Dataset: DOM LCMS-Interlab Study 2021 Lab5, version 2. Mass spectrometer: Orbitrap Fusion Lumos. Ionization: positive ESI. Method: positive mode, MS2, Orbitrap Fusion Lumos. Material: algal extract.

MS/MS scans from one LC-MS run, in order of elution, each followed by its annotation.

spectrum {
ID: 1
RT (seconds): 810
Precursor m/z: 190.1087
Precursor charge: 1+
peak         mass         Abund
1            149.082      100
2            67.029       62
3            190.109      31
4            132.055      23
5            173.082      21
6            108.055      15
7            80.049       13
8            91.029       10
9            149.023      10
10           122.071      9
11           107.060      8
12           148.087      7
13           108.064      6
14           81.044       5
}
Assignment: The ion is C9H12N5+. (p = 0.99).
Fragment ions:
- 190.109: C9H12N5+ precursor
- 173.082: C9H9N4+ loss of NH3
- 149.082: C7H9N4+ loss of C2H3N
- 148.087: C8H10N3+ loss of CH2N2
- 132.055: C7H6N3+ loss of C2H6N2
- 122.071: C6H8N3+ loss of C3H4N2
- 108.055: C5H6N3+ loss of C4H6N2
- 107.060: C6H7N2+ loss of C3H5N3
- 91.029: C5H3N2+ loss of C4H9N3
- 81.044: C4H5N2+
- 80.049: C5H6N+
- 67.029: C3H3N2+

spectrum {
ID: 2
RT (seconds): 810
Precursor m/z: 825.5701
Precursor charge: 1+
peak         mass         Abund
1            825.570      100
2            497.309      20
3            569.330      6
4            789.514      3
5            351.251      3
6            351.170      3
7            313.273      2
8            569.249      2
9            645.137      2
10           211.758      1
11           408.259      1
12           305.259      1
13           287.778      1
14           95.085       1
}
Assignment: No confident match or formula.

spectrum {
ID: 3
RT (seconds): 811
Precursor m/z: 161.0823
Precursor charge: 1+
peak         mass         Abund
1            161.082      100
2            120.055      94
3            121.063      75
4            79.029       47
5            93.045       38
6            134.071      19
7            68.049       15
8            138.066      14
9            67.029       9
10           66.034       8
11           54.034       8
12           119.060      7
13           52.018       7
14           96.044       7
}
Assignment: The ion is C8H9N4+. (p = 1.00).
Fragment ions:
- 161.082: C8H9N4+ precursor
- 134.071: C7H8N3+ loss of HCN
- 121.063: C6H7N3+•
- 120.055: C6H6N3+ loss of C2H3N
- 119.060: C7H7N2+ loss of CH2N2
- 93.045: C5H5N2+ loss of C3H4N2
- 79.029: C4H3N2+ loss of C4H6N2
- 68.049: C4H6N+ loss of C4H3N3
- 67.029: C3H3N2+ loss of C5H6N2
- 66.034: C4H4N+ loss of C4H5N3
- 54.034: C3H4N+
- 52.018: C3H2N+

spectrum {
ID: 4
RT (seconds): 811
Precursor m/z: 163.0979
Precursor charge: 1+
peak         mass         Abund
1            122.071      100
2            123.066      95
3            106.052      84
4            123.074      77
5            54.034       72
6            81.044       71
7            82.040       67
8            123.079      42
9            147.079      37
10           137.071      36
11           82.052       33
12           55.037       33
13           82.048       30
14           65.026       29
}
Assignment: The ion is C8H11N4+. (p = 0.96).
Fragment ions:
- 147.079: C8H9N3+•
- 123.079: C6H9N3+•
- 123.066: C5H7N4+ loss of C3H4
- 122.071: C6H8N3+ loss of C2H3N
- 106.052: C6H6N2+•
- 82.040: C3H4N3+ loss of C5H7N
- 81.044: C4H5N2+ loss of C4H6N2
- 65.026: C4H3N+•
- 54.034: C3H4N+

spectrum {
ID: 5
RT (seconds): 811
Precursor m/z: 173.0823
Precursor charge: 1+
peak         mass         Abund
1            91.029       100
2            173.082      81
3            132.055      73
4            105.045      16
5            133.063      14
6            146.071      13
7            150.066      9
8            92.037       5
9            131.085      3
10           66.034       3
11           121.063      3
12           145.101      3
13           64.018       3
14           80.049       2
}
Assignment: The ion is C9H9N4+. (p = 0.96).
Fragment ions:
- 173.082: C9H9N4+ precursor
- 146.071: C8H8N3+ loss of HCN
- 133.063: C7H7N3+•
- 132.055: C7H6N3+ loss of C2H3N
- 105.045: C6H5N2+ loss of C3H4N2
- 91.029: C5H3N2+ loss of C4H6N2

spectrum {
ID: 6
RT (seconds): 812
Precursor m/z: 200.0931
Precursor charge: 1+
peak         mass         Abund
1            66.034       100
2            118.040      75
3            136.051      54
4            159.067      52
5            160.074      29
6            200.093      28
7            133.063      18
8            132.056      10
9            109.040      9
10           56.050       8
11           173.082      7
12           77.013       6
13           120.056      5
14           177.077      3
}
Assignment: The ion is C10H10N5+. (p = 1.00).
Fragment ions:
- 200.093: C10H10N5+ precursor
- 173.082: C9H9N4+ loss of HCN
- 160.074: C8H8N4+•
- 159.067: C8H7N4+ loss of C2H3N
- 133.063: C7H7N3+•
- 132.056: C7H6N3+ loss of C3H4N2
- 120.056: C6H6N3+ loss of C4H4N2
- 118.040: C6H4N3+ loss of C4H6N2
- 77.013: C4HN2+
- 66.034: C4H4N+
- 56.050: C3H6N+

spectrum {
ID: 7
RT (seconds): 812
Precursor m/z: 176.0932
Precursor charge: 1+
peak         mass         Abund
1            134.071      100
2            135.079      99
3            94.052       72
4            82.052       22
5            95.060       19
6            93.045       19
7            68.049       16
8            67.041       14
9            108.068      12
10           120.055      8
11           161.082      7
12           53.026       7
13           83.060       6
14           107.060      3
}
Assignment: The ion is C8H10N5+. (p = 0.99).
Fragment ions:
- 135.079: C7H9N3+•
- 134.071: C7H8N3+ loss of CH2N2
- 120.055: C6H6N3+ loss of C2H4N2
- 108.068: C6H8N2+•
- 95.060: C5H7N2+ loss of C3H3N3
- 94.052: C5H6N2+•
- 93.045: C5H5N2+ loss of C3H5N3
- 83.060: C4H7N2+ loss of C4H3N3
- 68.049: C4H6N+

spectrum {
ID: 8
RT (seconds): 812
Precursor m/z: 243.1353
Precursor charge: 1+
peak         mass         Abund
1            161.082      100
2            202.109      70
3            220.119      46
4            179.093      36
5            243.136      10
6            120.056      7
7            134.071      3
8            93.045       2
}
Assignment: The ion is C12H15N6+. This ion alone may not settle the call. (p = 0.98).
Fragment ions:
- 243.136: C12H15N6+ precursor
- 202.109: C10H12N5+ loss of C2H3N
- 161.082: C8H9N4+ loss of C4H6N2
- 120.056: C6H6N3+

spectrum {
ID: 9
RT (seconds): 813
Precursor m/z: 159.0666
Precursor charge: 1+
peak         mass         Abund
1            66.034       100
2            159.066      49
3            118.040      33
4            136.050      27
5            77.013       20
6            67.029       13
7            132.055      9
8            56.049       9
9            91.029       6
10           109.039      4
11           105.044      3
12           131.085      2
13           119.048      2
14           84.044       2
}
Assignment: The ion is C8H7N4+. (p = 0.94).
Fragment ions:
- 159.066: C8H7N4+ precursor
- 132.055: C7H6N3+ loss of HCN
- 118.040: C6H4N3+ loss of C2H3N
- 91.029: C5H3N2+ loss of C3H4N2
- 77.013: C4HN2+ loss of C4H6N2
- 67.029: C3H3N2+ loss of C5H4N2
- 66.034: C4H4N+ loss of C4H3N3

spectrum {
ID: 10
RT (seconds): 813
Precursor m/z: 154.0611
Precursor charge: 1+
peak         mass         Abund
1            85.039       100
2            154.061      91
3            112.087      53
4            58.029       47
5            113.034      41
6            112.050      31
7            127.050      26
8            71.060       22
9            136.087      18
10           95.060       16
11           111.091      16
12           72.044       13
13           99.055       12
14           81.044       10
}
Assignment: The ion is C6H8N3O2+. (p = 0.98).
Fragment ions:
- 154.061: C6H8N3O2+ precursor
- 127.050: C5H7N2O2+ loss of HCN
- 113.034: C4H5N2O2+ loss of C2H3N
- 112.050: C4H6N3O+ loss of C2H2O
- 99.055: C4H7N2O+ loss of C2HNO
- 95.060: C5H7N2+ loss of CHNO2
- 85.039: C3H5N2O+ loss of C3H3NO
- 81.044: C4H5N2+ loss of C2H3NO2
- 72.044: C3H6NO+ loss of C3H2N2O
- 71.060: C3H7N2+ loss of C3HNO2
- 58.029: C2H4NO+ loss of C4H4N2O

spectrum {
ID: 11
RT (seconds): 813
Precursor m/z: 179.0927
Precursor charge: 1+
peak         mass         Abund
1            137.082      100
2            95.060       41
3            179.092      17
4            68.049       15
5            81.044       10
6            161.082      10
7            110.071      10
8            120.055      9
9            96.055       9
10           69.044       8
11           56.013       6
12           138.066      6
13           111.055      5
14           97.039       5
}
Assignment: The ion is C8H11N4O+. (p = 1.00).
Fragment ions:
- 179.092: C8H11N4O+ precursor
- 161.082: C8H9N4+ loss of H2O
- 138.066: C6H8N3O+ loss of C2H3N
- 137.082: C6H9N4+ loss of C2H2O
- 120.055: C6H6N3+ loss of C2H5NO
- 111.055: C5H7N2O+ loss of C3H4N2
- 110.071: C5H8N3+ loss of C3H3NO
- 97.039: C4H5N2O+ loss of C4H6N2
- 96.055: C4H6N3+ loss of C4H5NO
- 95.060: C5H7N2+ loss of C3H4N2O
- 81.044: C4H5N2+ loss of C4H6N2O
- 69.044: C3H5N2+
- 68.049: C4H6N+
- 56.013: C2H2NO+

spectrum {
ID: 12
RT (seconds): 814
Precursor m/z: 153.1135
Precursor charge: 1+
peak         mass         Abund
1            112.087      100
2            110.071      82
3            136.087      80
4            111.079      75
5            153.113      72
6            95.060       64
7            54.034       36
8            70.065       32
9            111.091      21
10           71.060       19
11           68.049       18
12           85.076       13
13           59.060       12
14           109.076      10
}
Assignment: The ion is C7H13N4+. (p = 0.98).
Fragment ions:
- 153.113: C7H13N4+ precursor
- 136.087: C7H10N3+ loss of NH3
- 112.087: C5H10N3+ loss of C2H3N
- 111.091: C6H11N2+ loss of CH2N2
- 110.071: C5H8N3+ loss of C2H5N
- 109.076: C6H9N2+ loss of CH4N2
- 95.060: C5H7N2+ loss of C2H6N2
- 85.076: C4H9N2+ loss of C3H4N2
- 71.060: C3H7N2+ loss of C4H6N2
- 70.065: C4H8N+ loss of C3H5N3
- 68.049: C4H6N+ loss of C3H7N3
- 59.060: C2H7N2+ loss of C5H6N2
- 54.034: C3H4N+ loss of C4H9N3

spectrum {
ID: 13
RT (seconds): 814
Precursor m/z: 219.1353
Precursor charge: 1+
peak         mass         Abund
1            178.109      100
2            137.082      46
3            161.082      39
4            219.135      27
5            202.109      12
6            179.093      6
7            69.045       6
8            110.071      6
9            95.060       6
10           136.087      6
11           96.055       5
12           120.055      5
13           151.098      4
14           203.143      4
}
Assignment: The ion is C10H15N6+. (p = 1.00).
Fragment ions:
- 219.135: C10H15N6+ precursor
- 202.109: C10H12N5+ loss of NH3
- 178.109: C8H12N5+ loss of C2H3N
- 161.082: C8H9N4+ loss of C2H6N2
- 137.082: C6H9N4+ loss of C4H6N2
- 136.087: C7H10N3+ loss of C3H5N3
- 120.055: C6H6N3+ loss of C4H9N3
- 110.071: C5H8N3+
- 96.055: C4H6N3+
- 95.060: C5H7N2+
- 69.045: C3H5N2+

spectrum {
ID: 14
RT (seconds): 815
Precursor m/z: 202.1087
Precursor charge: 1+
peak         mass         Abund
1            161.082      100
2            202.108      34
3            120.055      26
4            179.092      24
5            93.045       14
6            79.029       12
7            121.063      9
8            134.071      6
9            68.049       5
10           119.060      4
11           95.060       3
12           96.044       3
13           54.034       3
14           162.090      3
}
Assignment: The ion is C10H12N5+. (p = 0.99).
Fragment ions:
- 202.108: C10H12N5+ precursor
- 161.082: C8H9N4+ loss of C2H3N
- 134.071: C7H8N3+ loss of C3H4N2
- 120.055: C6H6N3+ loss of C4H6N2
- 93.045: C5H5N2+
- 79.029: C4H3N2+
- 68.049: C4H6N+

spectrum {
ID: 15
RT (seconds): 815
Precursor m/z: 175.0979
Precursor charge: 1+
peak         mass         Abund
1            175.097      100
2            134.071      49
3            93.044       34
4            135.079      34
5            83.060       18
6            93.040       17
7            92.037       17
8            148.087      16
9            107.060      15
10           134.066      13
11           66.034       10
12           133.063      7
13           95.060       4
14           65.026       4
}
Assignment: The ion is C9H11N4+. (p = 0.99).
Fragment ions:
- 175.097: C9H11N4+ precursor
- 148.087: C8H10N3+ loss of HCN
- 135.079: C7H9N3+•
- 134.071: C7H8N3+ loss of C2H3N
- 133.063: C7H7N3+•
- 107.060: C6H7N2+ loss of C3H4N2
- 95.060: C5H7N2+ loss of C4H4N2
- 93.044: C5H5N2+ loss of C4H6N2
- 92.037: C5H4N2+•
- 83.060: C4H7N2+ loss of C5H4N2
- 66.034: C4H4N+

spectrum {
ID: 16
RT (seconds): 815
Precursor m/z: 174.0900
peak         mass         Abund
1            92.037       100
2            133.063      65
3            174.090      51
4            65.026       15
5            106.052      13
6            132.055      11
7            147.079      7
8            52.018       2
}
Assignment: Not annotated.

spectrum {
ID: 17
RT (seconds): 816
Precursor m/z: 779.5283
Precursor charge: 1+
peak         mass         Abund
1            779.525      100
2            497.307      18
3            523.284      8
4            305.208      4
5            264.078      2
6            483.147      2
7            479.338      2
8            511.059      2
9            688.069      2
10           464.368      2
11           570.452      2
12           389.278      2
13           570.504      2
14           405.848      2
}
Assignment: No annotation.

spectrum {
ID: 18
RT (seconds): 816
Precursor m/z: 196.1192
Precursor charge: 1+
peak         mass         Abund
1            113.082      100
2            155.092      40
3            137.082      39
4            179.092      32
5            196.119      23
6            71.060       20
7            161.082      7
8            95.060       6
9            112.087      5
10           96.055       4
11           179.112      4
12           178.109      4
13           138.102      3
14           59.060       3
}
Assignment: The ion is C8H14N5O+. (p = 0.99).
Fragment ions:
- 196.119: C8H14N5O+ precursor
- 179.092: C8H11N4O+ loss of NH3
- 161.082: C8H9N4+ loss of H2O + NH3
- 155.092: C6H11N4O+ loss of C2H3N
- 137.082: C6H9N4+ loss of C2H5NO
- 113.082: C4H9N4+ loss of C4H5NO
- 112.087: C5H10N3+ loss of C3H4N2O
- 96.055: C4H6N3+
- 95.060: C5H7N2+
- 71.060: C3H7N2+

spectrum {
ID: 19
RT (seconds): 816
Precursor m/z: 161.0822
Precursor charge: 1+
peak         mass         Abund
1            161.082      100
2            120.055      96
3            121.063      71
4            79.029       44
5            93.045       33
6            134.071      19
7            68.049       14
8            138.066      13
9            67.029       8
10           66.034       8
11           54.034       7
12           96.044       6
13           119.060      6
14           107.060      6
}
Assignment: The ion is C8H9N4+. (p = 1.00).
Fragment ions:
- 161.082: C8H9N4+ precursor
- 134.071: C7H8N3+ loss of HCN
- 121.063: C6H7N3+•
- 120.055: C6H6N3+ loss of C2H3N
- 119.060: C7H7N2+ loss of CH2N2
- 107.060: C6H7N2+ loss of C2H2N2
- 93.045: C5H5N2+ loss of C3H4N2
- 79.029: C4H3N2+ loss of C4H6N2
- 68.049: C4H6N+ loss of C4H3N3
- 67.029: C3H3N2+ loss of C5H6N2
- 66.034: C4H4N+ loss of C4H5N3
- 54.034: C3H4N+

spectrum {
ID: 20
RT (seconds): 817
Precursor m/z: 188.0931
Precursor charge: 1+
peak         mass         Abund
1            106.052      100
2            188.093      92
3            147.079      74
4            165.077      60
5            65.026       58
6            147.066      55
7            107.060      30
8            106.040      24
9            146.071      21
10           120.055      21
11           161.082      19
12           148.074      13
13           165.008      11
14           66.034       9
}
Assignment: The ion is C9H10N5+. (p = 0.98).
Fragment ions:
- 188.093: C9H10N5+ precursor
- 161.082: C8H9N4+ loss of HCN
- 148.074: C7H8N4+•
- 147.079: C8H9N3+•
- 147.066: C7H7N4+ loss of C2H3N
- 146.071: C8H8N3+ loss of CH2N2
- 120.055: C6H6N3+ loss of C3H4N2
- 107.060: C6H7N2+ loss of C3H3N3
- 106.052: C6H6N2+•
- 106.040: C5H4N3+ loss of C4H6N2
- 66.034: C4H4N+
- 65.026: C4H3N+•

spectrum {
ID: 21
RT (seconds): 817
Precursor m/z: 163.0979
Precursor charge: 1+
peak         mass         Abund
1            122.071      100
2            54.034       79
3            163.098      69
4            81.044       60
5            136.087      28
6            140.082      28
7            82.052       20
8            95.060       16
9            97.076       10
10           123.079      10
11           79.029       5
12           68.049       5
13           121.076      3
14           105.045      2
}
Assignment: The ion is C8H11N4+. (p = 1.00).
Fragment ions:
- 163.098: C8H11N4+ precursor
- 136.087: C7H10N3+ loss of HCN
- 123.079: C6H9N3+•
- 122.071: C6H8N3+ loss of C2H3N
- 97.076: C5H9N2+ loss of C3H2N2
- 95.060: C5H7N2+ loss of C3H4N2
- 81.044: C4H5N2+ loss of C4H6N2
- 79.029: C4H3N2+ loss of C4H8N2
- 68.049: C4H6N+ loss of C4H5N3
- 54.034: C3H4N+

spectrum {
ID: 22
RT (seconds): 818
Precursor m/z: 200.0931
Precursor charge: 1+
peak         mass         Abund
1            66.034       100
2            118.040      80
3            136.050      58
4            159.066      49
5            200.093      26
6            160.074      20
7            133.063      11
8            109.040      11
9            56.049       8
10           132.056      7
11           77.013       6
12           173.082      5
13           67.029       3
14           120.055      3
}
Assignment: The ion is C10H10N5+. (p = 1.00).
Fragment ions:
- 200.093: C10H10N5+ precursor
- 173.082: C9H9N4+ loss of HCN
- 160.074: C8H8N4+•
- 159.066: C8H7N4+ loss of C2H3N
- 133.063: C7H7N3+•
- 132.056: C7H6N3+ loss of C3H4N2
- 118.040: C6H4N3+ loss of C4H6N2
- 77.013: C4HN2+
- 66.034: C4H4N+
- 56.049: C3H6N+

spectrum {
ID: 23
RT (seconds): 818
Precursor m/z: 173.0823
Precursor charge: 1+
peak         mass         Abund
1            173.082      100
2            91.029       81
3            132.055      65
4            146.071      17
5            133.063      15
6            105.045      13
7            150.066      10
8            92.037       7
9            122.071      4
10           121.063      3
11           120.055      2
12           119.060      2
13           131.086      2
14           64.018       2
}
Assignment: The ion is C9H9N4+. (p = 0.96).
Fragment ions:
- 173.082: C9H9N4+ precursor
- 146.071: C8H8N3+ loss of HCN
- 133.063: C7H7N3+•
- 132.055: C7H6N3+ loss of C2H3N
- 105.045: C6H5N2+ loss of C3H4N2
- 91.029: C5H3N2+ loss of C4H6N2

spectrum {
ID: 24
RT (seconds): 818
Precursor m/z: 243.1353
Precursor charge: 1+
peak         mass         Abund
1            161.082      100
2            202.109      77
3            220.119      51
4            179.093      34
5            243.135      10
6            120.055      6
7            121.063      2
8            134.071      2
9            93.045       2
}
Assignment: The ion is C12H15N6+. This ion alone may not settle the call. (p = 0.98).
Fragment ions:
- 243.135: C12H15N6+ precursor
- 202.109: C10H12N5+ loss of C2H3N
- 161.082: C8H9N4+ loss of C4H6N2
- 120.055: C6H6N3+

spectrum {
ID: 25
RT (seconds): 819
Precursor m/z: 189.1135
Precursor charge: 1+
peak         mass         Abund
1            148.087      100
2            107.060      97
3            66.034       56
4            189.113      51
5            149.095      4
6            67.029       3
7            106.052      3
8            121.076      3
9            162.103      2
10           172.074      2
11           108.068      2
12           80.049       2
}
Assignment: The ion is C10H13N4+. (p = 1.00).
Fragment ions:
- 189.113: C10H13N4+ precursor
- 148.087: C8H10N3+ loss of C2H3N
- 107.060: C6H7N2+ loss of C4H6N2
- 66.034: C4H4N+

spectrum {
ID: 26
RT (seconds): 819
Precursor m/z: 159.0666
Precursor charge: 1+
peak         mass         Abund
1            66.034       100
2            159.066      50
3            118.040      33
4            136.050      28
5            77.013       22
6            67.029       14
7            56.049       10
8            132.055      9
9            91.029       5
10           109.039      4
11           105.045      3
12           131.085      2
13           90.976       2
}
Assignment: The ion is C8H7N4+. (p = 0.94).
Fragment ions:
- 159.066: C8H7N4+ precursor
- 132.055: C7H6N3+ loss of HCN
- 118.040: C6H4N3+ loss of C2H3N
- 91.029: C5H3N2+ loss of C3H4N2
- 77.013: C4HN2+ loss of C4H6N2
- 67.029: C3H3N2+ loss of C5H4N2
- 66.034: C4H4N+ loss of C4H3N3

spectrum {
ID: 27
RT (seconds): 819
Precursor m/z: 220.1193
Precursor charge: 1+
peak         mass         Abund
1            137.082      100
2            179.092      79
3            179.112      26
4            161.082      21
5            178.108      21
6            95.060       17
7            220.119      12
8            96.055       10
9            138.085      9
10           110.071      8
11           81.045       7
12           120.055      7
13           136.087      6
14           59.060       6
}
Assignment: The ion is C10H14N5O+. This ion alone may not settle the call. (p = 0.98).
Fragment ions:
- 220.119: C10H14N5O+ precursor
- 179.092: C8H11N4O+ loss of C2H3N
- 178.108: C8H12N5+ loss of C2H2O
- 161.082: C8H9N4+ loss of C2H5NO
- 137.082: C6H9N4+ loss of C4H5NO
- 136.087: C7H10N3+ loss of C3H4N2O
- 120.055: C6H6N3+
- 110.071: C5H8N3+
- 96.055: C4H6N3+
- 95.060: C5H7N2+
- 81.045: C4H5N2+
- 59.060: C2H7N2+

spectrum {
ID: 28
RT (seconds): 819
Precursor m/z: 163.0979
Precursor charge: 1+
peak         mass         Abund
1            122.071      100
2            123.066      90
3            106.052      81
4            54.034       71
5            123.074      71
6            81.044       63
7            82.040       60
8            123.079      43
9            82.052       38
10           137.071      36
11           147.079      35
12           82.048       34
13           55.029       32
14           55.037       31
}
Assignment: The ion is C8H11N4+. (p = 0.96).
Fragment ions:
- 147.079: C8H9N3+•
- 123.079: C6H9N3+•
- 123.066: C5H7N4+ loss of C3H4
- 122.071: C6H8N3+ loss of C2H3N
- 106.052: C6H6N2+•
- 82.040: C3H4N3+ loss of C5H7N
- 81.044: C4H5N2+ loss of C4H6N2
- 55.029: C2H3N2+
- 54.034: C3H4N+

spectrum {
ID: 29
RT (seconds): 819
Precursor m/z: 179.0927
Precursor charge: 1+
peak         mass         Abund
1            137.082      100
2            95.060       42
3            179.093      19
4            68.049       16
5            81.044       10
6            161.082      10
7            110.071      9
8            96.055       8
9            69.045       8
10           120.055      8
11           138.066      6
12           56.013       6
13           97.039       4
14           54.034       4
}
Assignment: The ion is C8H11N4O+. (p = 1.00).
Fragment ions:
- 179.093: C8H11N4O+ precursor
- 161.082: C8H9N4+ loss of H2O
- 138.066: C6H8N3O+ loss of C2H3N
- 137.082: C6H9N4+ loss of C2H2O
- 120.055: C6H6N3+ loss of C2H5NO
- 110.071: C5H8N3+ loss of C3H3NO
- 97.039: C4H5N2O+ loss of C4H6N2
- 96.055: C4H6N3+ loss of C4H5NO
- 95.060: C5H7N2+ loss of C3H4N2O
- 81.044: C4H5N2+ loss of C4H6N2O
- 69.045: C3H5N2+
- 68.049: C4H6N+
- 56.013: C2H2NO+

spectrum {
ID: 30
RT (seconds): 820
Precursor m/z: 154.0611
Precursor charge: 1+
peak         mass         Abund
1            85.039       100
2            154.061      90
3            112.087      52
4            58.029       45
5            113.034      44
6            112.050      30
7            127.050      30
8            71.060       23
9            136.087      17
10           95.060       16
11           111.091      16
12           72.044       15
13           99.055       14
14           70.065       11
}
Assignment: The ion is C6H8N3O2+. (p = 0.98).
Fragment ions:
- 154.061: C6H8N3O2+ precursor
- 127.050: C5H7N2O2+ loss of HCN
- 113.034: C4H5N2O2+ loss of C2H3N
- 112.050: C4H6N3O+ loss of C2H2O
- 99.055: C4H7N2O+ loss of C2HNO
- 95.060: C5H7N2+ loss of CHNO2
- 85.039: C3H5N2O+ loss of C3H3NO
- 72.044: C3H6NO+ loss of C3H2N2O
- 71.060: C3H7N2+ loss of C3HNO2
- 70.065: C4H8N+ loss of C2N2O2
- 58.029: C2H4NO+ loss of C4H4N2O

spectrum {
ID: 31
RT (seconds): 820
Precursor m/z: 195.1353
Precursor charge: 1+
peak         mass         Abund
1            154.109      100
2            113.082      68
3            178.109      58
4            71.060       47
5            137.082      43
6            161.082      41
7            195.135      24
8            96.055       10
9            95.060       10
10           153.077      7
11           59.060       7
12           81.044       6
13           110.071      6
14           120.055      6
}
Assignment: The ion is C8H15N6+. (p = 0.99).
Fragment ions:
- 195.135: C8H15N6+ precursor
- 178.109: C8H12N5+ loss of NH3
- 154.109: C6H12N5+ loss of C2H3N
- 137.082: C6H9N4+ loss of C2H6N2
- 120.055: C6H6N3+ loss of C2H9N3
- 113.082: C4H9N4+ loss of C4H6N2
- 110.071: C5H8N3+ loss of C3H7N3
- 96.055: C4H6N3+ loss of C4H9N3
- 95.060: C5H7N2+
- 81.044: C4H5N2+
- 71.060: C3H7N2+
- 59.060: C2H7N2+

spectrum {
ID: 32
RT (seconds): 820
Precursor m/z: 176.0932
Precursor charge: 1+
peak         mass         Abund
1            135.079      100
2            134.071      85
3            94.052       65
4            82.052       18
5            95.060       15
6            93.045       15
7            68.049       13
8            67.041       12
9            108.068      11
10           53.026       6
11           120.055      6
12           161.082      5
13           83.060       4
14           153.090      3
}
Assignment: The ion is C8H10N5+. (p = 0.99).
Fragment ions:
- 135.079: C7H9N3+•
- 134.071: C7H8N3+ loss of CH2N2
- 120.055: C6H6N3+ loss of C2H4N2
- 108.068: C6H8N2+•
- 95.060: C5H7N2+ loss of C3H3N3
- 94.052: C5H6N2+•
- 93.045: C5H5N2+ loss of C3H5N3
- 83.060: C4H7N2+ loss of C4H3N3
- 68.049: C4H6N+

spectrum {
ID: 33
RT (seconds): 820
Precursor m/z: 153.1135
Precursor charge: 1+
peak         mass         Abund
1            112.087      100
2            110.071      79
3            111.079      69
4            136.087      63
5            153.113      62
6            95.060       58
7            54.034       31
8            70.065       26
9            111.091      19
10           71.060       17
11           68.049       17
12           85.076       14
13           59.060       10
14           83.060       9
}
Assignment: The ion is C7H13N4+. (p = 0.98).
Fragment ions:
- 153.113: C7H13N4+ precursor
- 136.087: C7H10N3+ loss of NH3
- 112.087: C5H10N3+ loss of C2H3N
- 111.091: C6H11N2+ loss of CH2N2
- 110.071: C5H8N3+ loss of C2H5N
- 95.060: C5H7N2+ loss of C2H6N2
- 85.076: C4H9N2+ loss of C3H4N2
- 83.060: C4H7N2+ loss of C3H6N2
- 71.060: C3H7N2+ loss of C4H6N2
- 70.065: C4H8N+ loss of C3H5N3
- 68.049: C4H6N+ loss of C3H7N3
- 59.060: C2H7N2+ loss of C5H6N2
- 54.034: C3H4N+ loss of C4H9N3
